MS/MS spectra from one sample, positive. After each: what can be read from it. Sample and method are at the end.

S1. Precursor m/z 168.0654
109.0288 (999, C6H5O2+ (loss of C2H5NO)), 127.0393 (313, C6H7O3+ (loss of C2H3N)), 127.0729 (307), 81.0341 (228, C5H5O+ (loss of C3H5NO2)), 126.0552 (134, C6H8NO2+ (loss of C2H2O)), 84.9603 (95), 168.0659 (63, C8H10NO3+ precursor), 144.9827 (52), 126.9723 (49), 140.9514 (47), 98.0607 (45, C5H8NO+ (loss of C3H2O2)), 120.9810 (44), 102.9706 (39), 85.0516 (33)
Annotation: Composition C8H10NO3+; not identified further. Estimated probability 0.99. Eluted at 15.8 min.

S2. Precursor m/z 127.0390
109.0287 (999, C6H5O2+ (loss of H2O)), 81.0340 (442, C5H5O+ (loss of CH2O2)), 85.0514 (188), 127.0392 (120, C6H7O3+ precursor)
Annotation: Composition C6H7O3+; not identified further. Estimated probability 1.00. Eluted at 16.0 min.

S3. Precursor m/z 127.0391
109.0287 (999, C6H5O2+ (loss of H2O)), 81.0341 (459, C5H5O+ (loss of CH2O2)), 85.0514 (400), 127.0393 (203, C6H7O3+ precursor)
Annotation: Composition C6H7O3+; not identified further. Class: Phenols. Estimated probability 1.00. Eluted at 15.6 min.

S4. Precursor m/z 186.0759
114.0553 (999, C5H8NO2+ (loss of C3H4O2)), 85.0290 (675, C4H5O2+ (loss of C4H7NO2)), 126.0552 (558, C6H8NO2+ (loss of C2H4O2)), 186.0764 (468, C8H12NO4+ precursor), 84.0450 (199, C4H6NO+ (loss of C4H6O3)), 144.0657 (152, C6H10NO3+ (loss of C2H2O)), 127.0392 (85, C6H7O3+ (loss of C2H5NO)), 98.0605 (84, C5H8NO+ (loss of C3H4O3)), 133.9648 (80), 150.9676 (70), 132.9572 (64), 162.9672 (61), 145.0499 (56, C6H9O4+ (loss of C2H3N)), 168.0659 (51, C8H10NO3+ (loss of H2O)), 99.0445 (50, C5H7O2+ (loss of C3H5NO2)), 134.9726 (48), 138.0553 (46, C7H8NO2+ (loss of CH4O2)), 113.0477 (40), 151.9756 (37), 84.9603 (31), 109.0289 (31), 124.0398 (31), 96.0450 (31)
Annotation: Composition C8H12NO4+; not identified further. Estimated probability 1.00. Eluted at 15.6 min.

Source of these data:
Listed for the study as a whole: Fungi, Bacteria, Eukaryota
Study design: Ocean sediments from the Arctic and the Gulf of Maine were profiled by untargeted metabolomics. The runs are single environmental samples with no treatment groups.
Preparation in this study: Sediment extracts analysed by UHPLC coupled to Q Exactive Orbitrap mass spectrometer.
This injection: material: ocean sediment; method: UHPLC Q Exactive Orbitrap
Project: Ocean Sediments
